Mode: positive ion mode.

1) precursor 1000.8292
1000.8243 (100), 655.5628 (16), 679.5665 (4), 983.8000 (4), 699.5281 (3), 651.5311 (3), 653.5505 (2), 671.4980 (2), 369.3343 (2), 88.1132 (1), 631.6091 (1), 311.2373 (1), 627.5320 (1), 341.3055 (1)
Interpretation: triacylglycerol; TG 62:10; C65H106O6; [M+NH4]+. Eluted at 630 s.
Peak formulas, by exact mass: 88.1132 = C5H14N+; 311.2373 = C22H31O+; 341.3055 = C21H41O3+; 369.3343 = C23H45O3+; 627.5320 = C41H71O4+; 651.5311 = C43H71O4+; 653.5505 = C43H73O4+; 655.5628 = C43H75O4+; 679.5665 = C45H75O4+; 983.8000 = C65H107O6+ (loss of NH3); 1000.8243 = precursor

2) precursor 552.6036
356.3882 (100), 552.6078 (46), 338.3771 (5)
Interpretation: Ion formula C37H78NO+; adduct and structure open. Eluted at 658 s.
Peak formulas, by exact mass: 338.3771 = C23H48N+; 356.3882 = C23H50NO+; 552.6078 = precursor

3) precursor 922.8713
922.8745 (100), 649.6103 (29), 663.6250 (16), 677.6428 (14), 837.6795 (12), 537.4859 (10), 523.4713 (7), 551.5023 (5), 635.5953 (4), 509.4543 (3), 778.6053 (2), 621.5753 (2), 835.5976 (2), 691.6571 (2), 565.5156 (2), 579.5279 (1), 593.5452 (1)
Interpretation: triacylglycerol; TG 55:0; C58H112O6; [M+NH4]+. Eluted at 682 s.
Peak formulas, by exact mass: 509.4543 = C32H61O4+; 523.4713 = C33H63O4+; 537.4859 = C34H65O4+; 551.5023 = C35H67O4+; 565.5156 = C36H69O4+; 635.5953 = C41H79O4+; 649.6103 = C42H81O4+; 663.6250 = C43H83O4+; 677.6428 = C44H85O4+; 691.6571 = C45H87O4+; 922.8745 = precursor

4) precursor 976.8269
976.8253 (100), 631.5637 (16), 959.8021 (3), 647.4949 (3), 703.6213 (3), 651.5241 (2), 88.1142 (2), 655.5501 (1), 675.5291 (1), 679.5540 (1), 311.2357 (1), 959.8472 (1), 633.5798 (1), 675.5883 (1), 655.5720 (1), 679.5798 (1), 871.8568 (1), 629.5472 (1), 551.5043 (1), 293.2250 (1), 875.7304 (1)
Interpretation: Likely formula C63H106O6 ([M+NH4]+, ion C63H110NO6+). Likely class: Glycerolipids. Eluted at 636 s.
Peak formulas, by exact mass: 293.2250 = C22H29+; 311.2357 = C22H31O+; 551.5043 = C35H67O4+; 629.5472 = C41H73O4+; 631.5637 = C41H75O4+; 633.5798 = C41H77O4+; 675.5883 = C43H79O5+; 703.6213 = C45H83O5+; 959.8021 = C63H107O6+ (loss of NH3); 976.8253 = precursor

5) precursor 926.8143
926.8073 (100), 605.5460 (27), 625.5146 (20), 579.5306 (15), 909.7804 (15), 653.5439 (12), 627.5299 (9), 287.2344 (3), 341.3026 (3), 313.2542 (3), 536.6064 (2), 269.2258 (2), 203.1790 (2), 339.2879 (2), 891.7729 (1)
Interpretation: The ion is best explained as C59H108NO6+. Eluted at 634 s.
Peak formulas, by exact mass: 203.1790 = C15H23+; 269.2258 = C20H29+; 313.2542 = C22H33O+; 339.2879 = C21H39O3+; 341.3026 = C21H41O3+; 579.5306 = C37H71O4+; 605.5460 = C39H73O4+; 625.5146 = C41H69O4+; 627.5299 = C41H71O4+; 926.8073 = precursor

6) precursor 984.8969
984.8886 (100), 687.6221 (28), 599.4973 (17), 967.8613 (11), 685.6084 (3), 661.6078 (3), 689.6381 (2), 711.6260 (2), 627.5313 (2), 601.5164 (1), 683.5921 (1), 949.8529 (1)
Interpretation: Precursor ion composition C63H118NO6+; no structure assigned. Eluted at 668 s.
Peak formulas, by exact mass: 601.5164 = C39H69O4+; 627.5313 = C41H71O4+; 661.6078 = C43H81O4+; 683.5921 = C45H79O4+; 685.6084 = C45H81O4+; 711.6260 = C47H83O4+; 949.8529 = C63H113O5+ (loss of H2O + NH3); 984.8886 = precursor

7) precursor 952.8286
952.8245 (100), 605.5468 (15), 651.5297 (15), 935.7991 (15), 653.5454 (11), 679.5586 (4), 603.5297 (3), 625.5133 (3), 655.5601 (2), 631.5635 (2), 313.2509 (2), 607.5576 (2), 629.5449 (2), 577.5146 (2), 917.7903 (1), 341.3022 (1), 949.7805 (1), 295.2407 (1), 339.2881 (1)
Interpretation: Ion formula C61H110NO6+; adduct and structure open. Likely class: Glycerolipids. Eluted at 634 s.
Peak formulas, by exact mass: 295.2407 = C22H31+; 313.2509 = C22H33O+; 339.2881 = C21H39O3+; 577.5146 = C37H69O4+; 605.5468 = C39H73O4+; 631.5635 = C41H75O4+; 651.5297 = C43H71O4+; 653.5454 = C43H73O4+; 917.7903 = C61H105O5+ (loss of H2O + NH3); 935.7991 = C61H107O6+ (loss of NH3); 952.8245 = precursor

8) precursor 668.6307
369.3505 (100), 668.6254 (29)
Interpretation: cholesteryl ester; CE 18:1; C45H78O2; [M+NH4]+. Eluted at 661 s.
Peak formulas, by exact mass: 369.3505 = C27H45+

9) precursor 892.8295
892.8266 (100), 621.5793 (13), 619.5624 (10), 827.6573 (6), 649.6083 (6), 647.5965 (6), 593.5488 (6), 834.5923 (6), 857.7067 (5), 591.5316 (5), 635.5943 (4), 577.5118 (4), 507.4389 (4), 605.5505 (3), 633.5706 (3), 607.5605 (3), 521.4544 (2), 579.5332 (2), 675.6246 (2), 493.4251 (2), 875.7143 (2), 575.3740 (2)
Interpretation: Ion formula C56H110NO6+; adduct and structure open. Likely class: Glycerolipids. Eluted at 657 s.
Peak formulas, by exact mass: 493.4251 = C31H57O4+; 507.4389 = C32H59O4+; 521.4544 = C33H61O4+; 579.5332 = C37H71O4+; 591.5316 = C38H71O4+; 593.5488 = C38H73O4+; 605.5505 = C39H73O4+; 619.5624 = C40H75O4+; 621.5793 = C40H77O4+; 635.5943 = C41H79O4+; 647.5965 = C42H79O4+; 649.6083 = C42H81O4+; 675.6246 = C44H83O4+; 892.8266 = precursor

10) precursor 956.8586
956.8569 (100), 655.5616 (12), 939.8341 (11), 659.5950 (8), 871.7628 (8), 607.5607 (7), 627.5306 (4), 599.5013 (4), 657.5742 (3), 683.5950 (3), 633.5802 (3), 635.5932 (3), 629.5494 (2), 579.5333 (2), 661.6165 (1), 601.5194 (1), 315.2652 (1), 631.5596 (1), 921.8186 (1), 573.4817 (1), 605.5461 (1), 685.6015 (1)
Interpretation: Ion formula C61H114NO6+; adduct and structure open. Likely class: Glycerolipids. Eluted at 655 s.
Peak formulas, by exact mass: 579.5333 = C37H71O4+; 599.5013 = C39H67O4+; 601.5194 = C39H69O4+; 605.5461 = C39H73O4+; 627.5306 = C41H71O4+; 629.5494 = C41H73O4+; 633.5802 = C41H77O4+; 635.5932 = C41H79O4+; 655.5616 = C43H75O4+; 659.5950 = C43H79O4+; 661.6165 = C43H81O4+; 683.5950 = C45H79O4+; 939.8341 = C61H111O6+ (loss of NH3); 956.8569 = precursor

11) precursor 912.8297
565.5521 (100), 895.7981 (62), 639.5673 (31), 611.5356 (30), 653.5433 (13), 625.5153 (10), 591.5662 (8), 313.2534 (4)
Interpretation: Ion formula C59H110NO5+; adduct and structure open. Likely class: Glycerolipids. Eluted at 655 s.
Peak formulas, by exact mass: 313.2534 = C22H33O+; 565.5521 = C37H73O3+; 611.5356 = C41H71O3+; 639.5673 = C43H75O3+

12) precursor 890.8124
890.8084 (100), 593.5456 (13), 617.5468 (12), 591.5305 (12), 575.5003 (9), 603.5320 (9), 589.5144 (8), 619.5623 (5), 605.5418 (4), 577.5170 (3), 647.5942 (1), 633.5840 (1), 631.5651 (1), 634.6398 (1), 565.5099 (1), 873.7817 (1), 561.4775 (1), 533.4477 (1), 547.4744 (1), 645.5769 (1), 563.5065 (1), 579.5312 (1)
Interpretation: Formula only (level 4): ion C56H108NO6+; adduct uncertain. Eluted at 645 s.
Peak formulas, by exact mass: 547.4744 = C35H63O4+; 563.5065 = C36H67O4+; 575.5003 = C37H67O4+; 577.5170 = C37H69O4+; 579.5312 = C37H71O4+; 591.5305 = C38H71O4+; 603.5320 = C39H71O4+; 617.5468 = C40H73O4+; 619.5623 = C40H75O4+; 631.5651 = C41H75O4+; 633.5840 = C41H77O4+; 645.5769 = C42H77O4+; 647.5942 = C42H79O4+; 890.8084 = precursor

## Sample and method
Species: Mus musculus
Genotype: db/m
Material: kidney
Enos background: +/+
Health: control
Project: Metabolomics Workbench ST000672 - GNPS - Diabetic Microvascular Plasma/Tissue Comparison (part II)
